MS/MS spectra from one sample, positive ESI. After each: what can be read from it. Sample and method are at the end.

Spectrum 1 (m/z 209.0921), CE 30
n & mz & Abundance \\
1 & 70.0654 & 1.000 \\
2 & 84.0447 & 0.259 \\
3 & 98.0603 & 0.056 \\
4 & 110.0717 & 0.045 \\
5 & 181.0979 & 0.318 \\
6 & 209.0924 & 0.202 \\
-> The ion is C10H13N2O3+.
Peaks:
- 209.0924 C10H13N2O3+ precursor
- 181.0979 C9H13N2O2+ (CO lost)
- 98.0603 C5H8NO+
- 84.0447 C4H6NO+
- 70.0654 C4H8N+
Chance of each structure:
- 1,7-diazatricyclo[7.3.0.03,7]dodecane-2,6,8-trione, O=C1C2CCC(=O)N2C(=O)C2CCCN12 as [M+H]+, p=0.21
- Cyclo(Pro-Glu), O=C(O)CCC1NC(=O)C2CCCN2C1=O as [M+H-H2O]+, p=0.10
- PyroGlu-Pro, O=C1CCC(C(=O)N2CCCC2C(=O)O)N1 as [M+H-H2O]+, p=0.06
- none of these, p=0.63

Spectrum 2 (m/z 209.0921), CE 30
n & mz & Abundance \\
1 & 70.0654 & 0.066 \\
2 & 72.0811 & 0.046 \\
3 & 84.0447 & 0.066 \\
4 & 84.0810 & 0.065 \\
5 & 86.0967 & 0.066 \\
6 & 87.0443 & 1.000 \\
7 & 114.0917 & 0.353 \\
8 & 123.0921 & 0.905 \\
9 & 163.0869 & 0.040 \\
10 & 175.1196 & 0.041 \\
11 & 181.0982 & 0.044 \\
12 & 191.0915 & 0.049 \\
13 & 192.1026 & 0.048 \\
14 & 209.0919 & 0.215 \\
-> Likely formula C10H12N2O3 ([M+H]+, ion C10H13N2O3+).
Peaks:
- 209.0919 C10H13N2O3+ precursor
- 181.0982 C9H13N2O2+ (CO lost)
- 163.0869 C9H11N2O+ (CH2O2 lost)
- 123.0921 C7H11N2+ (C3H2O3 lost)
- 87.0443 C4H7O2+
- 84.0810 C5H10N+
- 84.0447 C4H6NO+
- 72.0811 C4H10N+
- 70.0654 C4H8N+

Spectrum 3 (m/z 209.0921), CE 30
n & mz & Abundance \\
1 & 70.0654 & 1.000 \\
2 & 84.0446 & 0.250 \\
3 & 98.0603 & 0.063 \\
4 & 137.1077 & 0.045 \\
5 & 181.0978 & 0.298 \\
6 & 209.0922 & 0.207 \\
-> The ion is C10H13N2O3+. Class: Carboxylic acids and derivatives.
Peaks:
- 209.0922 C10H13N2O3+ precursor
- 181.0978 C9H13N2O2+ (CO lost)
- 137.1077 C8H13N2+ (C2O3 lost)
- 98.0603 C5H8NO+
- 84.0446 C4H6NO+
- 70.0654 C4H8N+
Chance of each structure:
- 1,7-diazatricyclo[7.3.0.03,7]dodecane-2,6,8-trione, O=C1C2CCC(=O)N2C(=O)C2CCCN12 as [M+H]+, p=0.21
- Cyclo(Pro-Glu), O=C(O)CCC1NC(=O)C2CCCN2C1=O as [M+H-H2O]+, p=0.10
- PyroGlu-Pro, O=C1CCC(C(=O)N2CCCC2C(=O)O)N1 as [M+H-H2O]+, p=0.06
- none of these, p=0.63

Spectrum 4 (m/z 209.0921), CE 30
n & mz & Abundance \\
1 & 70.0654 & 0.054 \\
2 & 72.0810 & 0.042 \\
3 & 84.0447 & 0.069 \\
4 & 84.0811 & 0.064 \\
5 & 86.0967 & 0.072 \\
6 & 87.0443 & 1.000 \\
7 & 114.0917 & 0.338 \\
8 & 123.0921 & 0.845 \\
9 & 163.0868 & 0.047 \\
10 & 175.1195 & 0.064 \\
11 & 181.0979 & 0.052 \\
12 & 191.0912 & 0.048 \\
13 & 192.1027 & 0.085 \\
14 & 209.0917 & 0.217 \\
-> Likely formula C10H12N2O3 ([M+H]+, ion C10H13N2O3+).
Peaks:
- 209.0917 C10H13N2O3+ precursor
- 181.0979 C9H13N2O2+ (CO lost)
- 163.0868 C9H11N2O+ (CH2O2 lost)
- 123.0921 C7H11N2+ (C3H2O3 lost)
- 87.0443 C4H7O2+
- 84.0811 C5H10N+
- 84.0447 C4H6NO+
- 72.0810 C4H10N+
- 70.0654 C4H8N+

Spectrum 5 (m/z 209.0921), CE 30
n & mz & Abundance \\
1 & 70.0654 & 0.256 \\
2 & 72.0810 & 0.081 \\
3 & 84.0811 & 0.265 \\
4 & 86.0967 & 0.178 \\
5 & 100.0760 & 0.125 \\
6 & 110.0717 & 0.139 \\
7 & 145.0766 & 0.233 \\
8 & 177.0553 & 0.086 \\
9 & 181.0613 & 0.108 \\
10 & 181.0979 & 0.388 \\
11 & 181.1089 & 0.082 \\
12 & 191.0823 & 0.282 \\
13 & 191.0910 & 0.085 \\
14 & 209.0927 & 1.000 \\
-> Likely formula C10H12N2O3 ([M+H]+, ion C10H13N2O3+).
Peaks:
- 209.0927 C10H13N2O3+ precursor
- 191.0823 C10H11N2O2+ (H2O lost)
- 181.0979 C9H13N2O2+ (CO lost)
- 181.0613 C8H9N2O3+ (C2H4 lost)
- 145.0766 C9H9N2+ (CH2O2 + H2O lost)
- 100.0760 C5H10NO+
- 84.0811 C5H10N+
- 72.0810 C4H10N+
- 70.0654 C4H8N+

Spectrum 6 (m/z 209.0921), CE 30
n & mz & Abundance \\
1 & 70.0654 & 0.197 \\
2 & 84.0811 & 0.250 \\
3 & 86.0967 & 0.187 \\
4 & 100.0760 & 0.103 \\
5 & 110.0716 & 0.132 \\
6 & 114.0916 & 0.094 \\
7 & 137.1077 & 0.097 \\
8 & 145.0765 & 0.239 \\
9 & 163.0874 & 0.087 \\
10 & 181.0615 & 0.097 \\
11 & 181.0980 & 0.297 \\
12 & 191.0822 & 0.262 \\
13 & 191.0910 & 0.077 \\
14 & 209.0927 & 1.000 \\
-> Likely formula C10H12N2O3 ([M+H]+, ion C10H13N2O3+).
Peaks:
- 209.0927 C10H13N2O3+ precursor
- 191.0822 C10H11N2O2+ (H2O lost)
- 181.0980 C9H13N2O2+ (CO lost)
- 181.0615 C8H9N2O3+ (C2H4 lost)
- 163.0874 C9H11N2O+ (CH2O2 lost)
- 145.0765 C9H9N2+ (CH2O2 + H2O lost)
- 137.1077 C8H13N2+ (C2O3 lost)
- 100.0760 C5H10NO+
- 84.0811 C5H10N+
- 70.0654 C4H8N+

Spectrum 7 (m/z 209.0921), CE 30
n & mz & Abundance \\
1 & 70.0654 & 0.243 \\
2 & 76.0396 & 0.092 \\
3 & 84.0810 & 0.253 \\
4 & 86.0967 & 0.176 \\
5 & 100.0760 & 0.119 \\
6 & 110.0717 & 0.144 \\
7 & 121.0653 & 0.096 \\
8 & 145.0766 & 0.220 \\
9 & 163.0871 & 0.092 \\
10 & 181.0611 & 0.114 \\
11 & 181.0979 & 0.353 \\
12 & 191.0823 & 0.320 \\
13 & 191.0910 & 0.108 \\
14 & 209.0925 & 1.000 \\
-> Likely formula C10H12N2O3 ([M+H]+, ion C10H13N2O3+).
Peaks:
- 209.0925 C10H13N2O3+ precursor
- 191.0823 C10H11N2O2+ (H2O lost)
- 181.0979 C9H13N2O2+ (CO lost)
- 181.0611 C8H9N2O3+ (C2H4 lost)
- 163.0871 C9H11N2O+ (CH2O2 lost)
- 145.0766 C9H9N2+ (CH2O2 + H2O lost)
- 121.0653 C8H9O+ (C2H4N2O2 lost)
- 100.0760 C5H10NO+
- 84.0810 C5H10N+
- 76.0396 C2H6NO2+
- 70.0654 C4H8N+

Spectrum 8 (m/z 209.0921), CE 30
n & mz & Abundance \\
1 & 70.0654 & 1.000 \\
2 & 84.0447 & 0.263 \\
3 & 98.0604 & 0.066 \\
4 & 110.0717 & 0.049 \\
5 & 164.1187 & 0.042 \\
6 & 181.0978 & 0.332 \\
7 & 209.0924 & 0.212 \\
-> The ion is C10H13N2O3+. Class: Carboxylic acids and derivatives.
Peaks:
- 209.0924 C10H13N2O3+ precursor
- 181.0978 C9H13N2O2+ (CO lost)
- 98.0604 C5H8NO+
- 84.0447 C4H6NO+
- 70.0654 C4H8N+
Chance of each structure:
- 1,7-diazatricyclo[7.3.0.03,7]dodecane-2,6,8-trione, O=C1C2CCC(=O)N2C(=O)C2CCCN12 as [M+H]+, p=0.21
- Cyclo(Pro-Glu), O=C(O)CCC1NC(=O)C2CCCN2C1=O as [M+H-H2O]+, p=0.10
- PyroGlu-Pro, O=C1CCC(C(=O)N2CCCC2C(=O)O)N1 as [M+H-H2O]+, p=0.06
- none of these, p=0.63

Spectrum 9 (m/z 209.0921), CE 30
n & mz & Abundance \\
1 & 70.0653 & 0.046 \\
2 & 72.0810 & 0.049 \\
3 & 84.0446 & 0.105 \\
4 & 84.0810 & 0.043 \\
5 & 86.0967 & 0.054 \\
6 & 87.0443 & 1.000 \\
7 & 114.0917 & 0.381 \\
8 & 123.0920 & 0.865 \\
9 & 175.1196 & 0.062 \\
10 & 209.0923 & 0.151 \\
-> Likely formula C10H12N2O3 ([M+H]+, ion C10H13N2O3+).
Peaks:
- 209.0923 C10H13N2O3+ precursor
- 123.0920 C7H11N2+ (C3H2O3 lost)
- 87.0443 C4H7O2+
- 84.0810 C5H10N+
- 84.0446 C4H6NO+
- 72.0810 C4H10N+
- 70.0653 C4H8N+

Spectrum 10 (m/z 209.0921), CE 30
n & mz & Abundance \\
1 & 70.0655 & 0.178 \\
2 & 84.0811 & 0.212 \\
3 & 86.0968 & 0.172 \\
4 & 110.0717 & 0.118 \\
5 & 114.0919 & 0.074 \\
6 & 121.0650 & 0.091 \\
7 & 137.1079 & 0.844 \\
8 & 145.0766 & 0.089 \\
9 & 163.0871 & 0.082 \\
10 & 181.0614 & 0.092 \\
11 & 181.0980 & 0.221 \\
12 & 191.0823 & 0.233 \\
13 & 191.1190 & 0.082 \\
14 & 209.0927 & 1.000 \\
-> Likely formula C10H12N2O3 ([M+H]+, ion C10H13N2O3+).
Peaks:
- 209.0927 C10H13N2O3+ precursor
- 191.0823 C10H11N2O2+ (H2O lost)
- 181.0980 C9H13N2O2+ (CO lost)
- 181.0614 C8H9N2O3+ (C2H4 lost)
- 163.0871 C9H11N2O+ (CH2O2 lost)
- 145.0766 C9H9N2+ (CH2O2 + H2O lost)
- 137.1079 C8H13N2+ (C2O3 lost)
- 121.0650 C8H9O+ (C2H4N2O2 lost)
- 84.0811 C5H10N+
- 70.0655 C4H8N+

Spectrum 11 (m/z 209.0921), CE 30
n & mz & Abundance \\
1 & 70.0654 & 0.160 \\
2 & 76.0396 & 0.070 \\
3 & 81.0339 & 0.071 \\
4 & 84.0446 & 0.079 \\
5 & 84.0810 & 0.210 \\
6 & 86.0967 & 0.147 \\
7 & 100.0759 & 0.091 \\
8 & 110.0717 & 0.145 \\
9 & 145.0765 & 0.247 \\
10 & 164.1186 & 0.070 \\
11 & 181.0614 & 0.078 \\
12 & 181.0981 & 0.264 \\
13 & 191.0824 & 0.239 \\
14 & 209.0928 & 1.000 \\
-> Likely formula C10H12N2O3 ([M+H]+, ion C10H13N2O3+).
Peaks:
- 209.0928 C10H13N2O3+ precursor
- 191.0824 C10H11N2O2+ (H2O lost)
- 181.0981 C9H13N2O2+ (CO lost)
- 181.0614 C8H9N2O3+ (C2H4 lost)
- 145.0765 C9H9N2+ (CH2O2 + H2O lost)
- 100.0759 C5H10NO+
- 84.0810 C5H10N+
- 84.0446 C4H6NO+
- 81.0339 C5H5O+
- 76.0396 C2H6NO2+
- 70.0654 C4H8N+

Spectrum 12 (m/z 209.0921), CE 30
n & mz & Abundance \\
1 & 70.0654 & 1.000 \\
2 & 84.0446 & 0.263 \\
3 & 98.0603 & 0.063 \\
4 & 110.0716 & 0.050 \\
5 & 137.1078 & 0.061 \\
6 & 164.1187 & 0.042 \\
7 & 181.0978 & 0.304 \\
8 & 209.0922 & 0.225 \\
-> The ion is C10H13N2O3+. Class: Carboxylic acids and derivatives.
Peaks:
- 209.0922 C10H13N2O3+ precursor
- 181.0978 C9H13N2O2+ (CO lost)
- 137.1078 C8H13N2+ (C2O3 lost)
- 98.0603 C5H8NO+
- 84.0446 C4H6NO+
- 70.0654 C4H8N+
Chance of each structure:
- 1,7-diazatricyclo[7.3.0.03,7]dodecane-2,6,8-trione, O=C1C2CCC(=O)N2C(=O)C2CCCN12 as [M+H]+, p=0.21
- Cyclo(Pro-Glu), O=C(O)CCC1NC(=O)C2CCCN2C1=O as [M+H-H2O]+, p=0.10
- PyroGlu-Pro, O=C1CCC(C(=O)N2CCCC2C(=O)O)N1 as [M+H-H2O]+, p=0.06
- none of these, p=0.63

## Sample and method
Mass spectrometer: Thermo Orbitrap Exploris 480
Clinical group: healthy control
Material: feces
Extract: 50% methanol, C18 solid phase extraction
Sample: sample source: Fecal sample; condition: Control; chromatography: Reversed phase; CORTECS UPLC T3 (50 x 2.1mm, 1.6um)
Title: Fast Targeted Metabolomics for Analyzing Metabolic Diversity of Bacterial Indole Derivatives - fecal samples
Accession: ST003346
